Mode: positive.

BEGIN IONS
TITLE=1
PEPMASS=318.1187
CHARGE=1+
69.034 11 C4H5O+
70.066 11 C4H8N+
72.082 24 C4H10N+
81.034 4 C5H5O+
84.045 9 C4H6NO+
84.081 4 C5H10N+
85.029 20 C4H5O2+
86.097 46 C5H12N+
96.045 26 C5H6NO+
97.029 10 C5H5O2+
109.029 4 C6H5O2+
127.040 7 C6H7O3+
128.071 5 C6H10NO2+
138.055 45 C7H8NO2+
139.039 5 C7H7O3+
143.118 5
144.012 10
156.066 100 C7H10NO3+
185.165 18
197.129 5
213.159 8
318.120 22 precursor
END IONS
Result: The ion is C13H20NO8+. (p = 0.99). CE 27.5.

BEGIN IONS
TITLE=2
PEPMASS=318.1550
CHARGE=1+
69.034 5 C4H5O+
85.029 8 C4H5O2+
110.061 6 C6H8NO+
126.092 8 C7H12NO+
138.091 23 C8H12NO+
156.102 100 C8H14NO2+
END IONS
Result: Likely formula C14H23NO7 ([M+H]+, ion C14H24NO7+). (p = 0.98). CE 27.5.

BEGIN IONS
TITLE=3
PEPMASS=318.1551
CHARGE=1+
61.029 9 C2H5O2+
69.034 19 C4H5O+
69.914 9
72.081 8
81.071 13 C6H9+
82.066 100
85.029 85 C4H5O2+
86.097 24
97.029 21 C5H5O2+
100.076 34
109.065 11 C7H9O+
121.065 54 C8H9O+
127.039 16 C6H7O3+
128.071 75
137.060 18 C8H9O2+
138.091 18
145.050 30 C6H9O4+
146.081 18
156.102 25 C8H14NO2+
180.087 17 C6H14NO5+
187.075 11
318.155 93 precursor
END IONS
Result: The ion is C14H24NO7+. (p = 1.00). CE 27.5.

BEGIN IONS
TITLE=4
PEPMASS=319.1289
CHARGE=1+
92.050 5 C6H6N+
124.076 3 C7H10NO+
136.039 7 C7H6NO2+
138.092 19 C8H12NO+
149.060 3 C9H9O2+
151.039 4 C8H7O3+
154.050 3 C7H8NO3+
164.034 5 C8H6NO3+
177.055 4 C10H9O3+
182.045 17 C8H8NO4+
199.087 2 C12H11N2O+
201.139 7 C13H17N2+
227.118 4 C14H15N2O+ (C2H4O4 lost)
228.088 3 C10H14NO5+ (C6H5N lost)
229.134 38 C14H17N2O+ (C2H2O4 lost)
255.113 9 C15H15N2O2+ (CH2O2 + H2O lost)
257.129 24 C15H17N2O2+ (CH2O3 lost)
273.124 8 C15H17N2O3+ (CH2O2 lost)
283.108 10 C16H15N2O3+ (2 H2O lost)
284.092 13 C16H14NO4+ (H2O + NH3 lost)
301.119 25 C16H17N2O4+ (H2O lost)
319.129 100 precursor
END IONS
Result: The ion is C16H19N2O5+. (p = 0.98). CE 27.5.

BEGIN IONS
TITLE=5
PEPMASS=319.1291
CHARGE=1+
138.055 7 C7H8NO2+
166.050 16 C8H8NO3+
209.108 4 C14H13N2+
245.093 12 C13H13N2O3+ (C3H6O2 lost)
255.113 22 C15H15N2O2+ (CH2O2 + H2O lost)
265.098 7 C16H13N2O2+ (3 H2O lost)
273.124 16 C15H17N2O3+ (CH2O2 lost)
283.108 20 C16H15N2O3+ (2 H2O lost)
301.119 100 C16H17N2O4+ (H2O lost)
END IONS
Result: Likely formula C16H18N2O5 ([M+H]+, ion C16H19N2O5+). (p = 0.81). CE 27.5.

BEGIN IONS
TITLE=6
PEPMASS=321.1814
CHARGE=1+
69.071 10 C5H9+
81.071 7 C6H9+
86.097 100 C5H12N+
93.071 6 C7H9+
95.086 5 C7H11+
103.055 4 C8H7+
109.102 4 C8H13+
120.081 96 C8H10N+
121.102 4 C9H13+
128.107 80 C7H14NO+
145.029 4 C9H5O2+
156.102 19 C8H14NO2+
166.087 71 C9H12NO2+
177.055 6 C10H9O3+
303.232 5
END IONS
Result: Likely formula C17H24N2O4 ([M+H]+, ion C17H25N2O4+). Class: Carboxylic acids and derivatives. (p = 1.00). CE 27.5.
Chance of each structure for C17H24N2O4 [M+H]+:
  CCC(C)C(NC(C)=O)C(=O)NC(Cc1ccccc1)C(=O)O (in silico) 0.11
  CC(=O)NC(CC(C)C)C(=O)NC(Cc1ccccc1)C(=O)O 0.06
  something else 0.83

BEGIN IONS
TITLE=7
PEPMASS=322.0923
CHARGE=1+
69.071 8 C5H9+
70.066 7 C4H8N+
85.029 8 C4H5O2+
97.029 7 C5H5O2+
115.076 6 C6H11O2+
142.086 10 C7H12NO2+
143.071 10 C7H11O3+
160.076 21 C10H10NO+
160.097 11
164.047 7 C9H8O3+•
165.019 7 C8H5O4+
176.047 15 C10H8O3+•
185.060 7 C12H9O2+
197.060 8 C13H9O2+
213.055 13 C13H9O3+
215.071 6 C13H11O3+
229.050 7 C13H9O4+ (C2H7NO3 lost)
241.050 12 C14H9O4+ (CH7NO3 lost)
259.060 41 C14H11O5+ (CH5NO2 lost)
287.056 7 C15H11O6+ (H2O + NH3 lost)
304.082 11 C15H14NO6+ (H2O lost)
322.093 100 precursor
END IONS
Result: The ion is C15H16NO7+. (p = 0.99). CE 27.5.

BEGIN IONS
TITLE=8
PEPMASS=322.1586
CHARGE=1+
57.071 100 C4H9+
59.991 7 CH2NS+
86.061 13 C4H8NO+
116.053 41 C5H10NS+
122.060 62 C7H8NO+
145.043 9 C5H9N2OS+
201.106 77 C9H17N2OS+
322.160 7 precursor
END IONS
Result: Likely formula C16H23N3O2S ([M+H]+, ion C16H24N3O2S+). (p = 0.98). CE 27.5.
Chance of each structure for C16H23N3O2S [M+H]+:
  CC(C)N1C(=O)N(c2ccc(O)cc2)CSC1=NC(C)(C)C 0.21
  CC(C)N1C(=O)N(c2cccc(O)c2)CSC1=NC(C)(C)C (in silico) 0.05
  something else 0.74

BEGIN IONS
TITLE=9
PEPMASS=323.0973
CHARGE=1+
55.055 5 C4H7+
57.034 10 C3H5O+
67.055 5 C5H7+
69.034 6 C4H5O+
71.014 5 C3H3O2+
71.050 19 C4H7O+
73.029 6 C3H5O2+
75.045 9 C3H7O2+
81.071 6 C6H9+
83.050 11 C5H7O+
85.029 100 C4H5O2+
95.013 15 C5H3O2+
97.029 5 C5H5O2+
107.086 4 C8H11+
111.045 10 C6H7O2+
129.055 21 C6H9O3+
141.018 39 C6H5O4+
147.065 12 C6H11O4+
159.029 6 C6H7O5+
305.087 7 C12H17O9+ (H2O lost)
305.211 4
END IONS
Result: The ion is C12H19O10+. (p = 0.98). CE 27.5.

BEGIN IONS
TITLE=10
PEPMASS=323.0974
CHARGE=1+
55.055 8 C4H7+
57.034 8 C3H5O+
67.055 7 C5H7+
69.034 7 C4H5O+
71.050 18 C4H7O+
73.029 6 C3H5O2+
75.045 9 C3H7O2+
79.055 6 C6H7+
81.034 7 C5H5O+
81.071 9 C6H9+
83.050 12 C5H7O+
85.029 100 C4H5O2+
95.013 16 C5H3O2+
95.086 7 C7H11+
105.070 7 C8H9+
107.086 7 C8H11+
111.045 10 C6H7O2+
119.086 7 C9H11+
129.055 17 C6H9O3+
141.019 35 C6H5O4+
147.065 13 C6H11O4+
159.029 10 C6H7O5+
END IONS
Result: The ion is C12H19O10+. (p = 0.98). CE 27.5.

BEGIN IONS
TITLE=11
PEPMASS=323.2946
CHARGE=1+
55.055 48 C4H7+
57.071 80 C4H9+
67.055 27 C5H7+
69.071 100 C5H9+
71.086 64 C5H11+
81.071 72 C6H9+
83.086 72 C6H11+
85.102 29 C6H13+
93.070 23 C7H9+
95.086 73 C7H11+
97.102 47 C7H13+
105.070 20 C8H9+
107.086 27 C8H11+
109.102 52 C8H13+
111.117 27 C8H15+
119.086 21 C9H11+
121.102 29 C9H13+
123.117 28 C9H15+
133.102 27 C10H13+
165.128 27 C11H17O+
179.143 28 C12H19O+
263.273 19 C19H35+ (C2H4O2 lost)
END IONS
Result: The ion is C21H39O2+. (p = 1.00). CE 27.5.

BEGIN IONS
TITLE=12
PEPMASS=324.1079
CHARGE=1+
89.039 6 C7H5+
117.034 21 C8H5O+
145.029 51 C9H5O2+
149.060 8 C9H9O2+
177.055 100 C10H9O3+
END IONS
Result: The ion is C15H18NO7+. (p = 1.00). CE 27.5.

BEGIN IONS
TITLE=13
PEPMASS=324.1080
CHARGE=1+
69.071 7 C5H9+
89.039 5 C7H5+
109.102 11 C8H13+
117.034 22 C8H5O+
127.112 7
145.029 56 C9H5O2+
149.060 8 C9H9O2+
177.055 100 C10H9O3+
324.105 15 precursor
END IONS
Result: The ion is C15H18NO7+. (p = 1.00). CE 27.5.

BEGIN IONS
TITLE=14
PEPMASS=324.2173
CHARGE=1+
69.071 10 C5H9+
81.071 8 C6H9+
86.097 100 C5H12N+
91.055 9 C7H7+
93.071 13 C7H9+
105.070 14 C8H9+
109.065 9 C7H9O+
119.086 5 C9H11+
128.107 5 C7H14NO+
131.086 4 C10H11+
132.102 32 C6H14NO2+
133.101 18 C10H13+
147.117 13 C11H15+
151.112 43 C10H15O+
175.112 5 C12H15O+
193.123 5 C12H17O2+
260.201 8 C17H26NO+ (CH2O2 + H2O lost)
278.212 31 C17H28NO2+ (CH2O2 lost)
306.207 7 C18H28NO3+ (H2O lost)
324.217 21 precursor
END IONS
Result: JA-L-Ile, C18H29NO4, [M+H]+, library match (level 2). SMILES CCC=CCC1C(=O)CCC1CC(=O)NC(C(=O)O)C(C)CC Regioisomers cannot be ruled out by MS2. CE 27.5.

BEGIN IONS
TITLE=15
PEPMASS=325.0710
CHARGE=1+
168.006 10 C7H4O5+•
186.016 4
309.039 22 C17H9O6+ (CH4 lost)
310.047 79 C17H10O6+•
325.071 100 precursor
END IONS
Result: The ion is C18H13O6+. (p = 1.00). CE 27.5.

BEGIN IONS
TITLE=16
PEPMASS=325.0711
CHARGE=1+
168.006 11 C7H4O5+•
186.016 4
309.040 22 C17H9O6+ (CH4 lost)
310.047 77 C17H10O6+•
325.071 100 precursor
END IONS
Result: The ion is C18H13O6+. (p = 1.00). CE 27.5.

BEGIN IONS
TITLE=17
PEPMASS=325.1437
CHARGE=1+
73.066 24 C4H9O+
91.055 8 C7H7+
103.055 6 C8H7+
115.055 7 C9H7+
117.071 6 C9H9+
119.086 8 C9H11+
129.070 8 C10H9+
131.049 12 C9H7O+
137.060 72 C8H9O2+
141.070 11 C11H9+
147.081 24 C10H11O+
161.060 7 C10H9O2+
163.040 8 C9H7O3+
163.076 17 C10H11O2+
169.065 22 C12H9O+
175.076 100 C11H11O2+
189.092 8 C12H13O2+
201.091 8 C13H13O2+
235.060 10
307.120 7
310.048 9
325.144 67 precursor
END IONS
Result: The ion is C20H21O4+. (p = 0.99). CE 27.5.
Chance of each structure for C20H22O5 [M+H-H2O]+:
  COc1cc(C=CCOCC=Cc2ccc(O)c(OC)c2)ccc1O 0.10
  COc1cc(C2CCc3cc(C=CCO)cc(OC)c3O2)ccc1O 0.05
  something else 0.85

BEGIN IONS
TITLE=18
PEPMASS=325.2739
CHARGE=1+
55.055 19 C4H7+
67.055 38 C5H7+
69.071 45 C5H9+
79.055 32 C6H7+
81.071 100 C6H9+
83.086 20 C6H11+
93.070 51 C7H9+
95.086 94 C7H11+
105.070 25 C8H9+
107.086 40 C8H11+
109.102 61 C8H13+
119.086 25 C9H11+
121.102 41 C9H13+
123.117 29 C9H15+
133.101 21 C10H13+
135.117 29 C10H15+
147.117 22 C11H15+
149.133 21 C11H17+
175.076 19
271.242 22 C20H31+ (3 H2O lost)
289.253 48 C20H33O+ (2 H2O lost)
307.263 26 C20H35O2+ (H2O lost)
END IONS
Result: The ion is C20H37O3+. (p = 1.00). CE 27.5.

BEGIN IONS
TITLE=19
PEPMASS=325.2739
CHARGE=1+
55.055 17 C4H7+
67.055 20 C5H7+
69.071 100 C5H9+
79.055 24 C6H7+
81.071 93 C6H9+
85.066 12 C5H9O+
93.071 33 C7H9+
95.050 17 C6H7O+
95.086 53 C7H11+
99.081 13 C6H11O+
105.070 18 C8H9+
107.086 33 C8H11+
109.102 31 C8H13+
111.117 26 C8H15+
119.086 12 C9H11+
121.101 23 C9H13+
123.117 19 C9H15+
135.117 38 C10H15+
139.112 19 C9H15O+
153.128 19 C10H17O+
289.252 12 C20H33O+ (2 H2O lost)
307.264 15 C20H35O2+ (H2O lost)
END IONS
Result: The ion is C20H37O3+. (p = 0.99). CE 27.5.

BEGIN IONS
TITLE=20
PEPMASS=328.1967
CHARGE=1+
59.050 50 C3H7O+
69.034 4 C4H5O+
70.066 11
72.082 10
73.066 100 C4H9O+
85.029 12 C4H5O2+
86.097 21
98.985 86
116.071 21
117.091 13 C6H13O2+
131.107 10 C7H15O2+
149.117 70 C7H17O3+
166.086 4 C9H12NO2+
174.992 9
185.165 9
213.160 7
END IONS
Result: The ion is C13H30NO8+. (p = 0.99). CE 27.5.
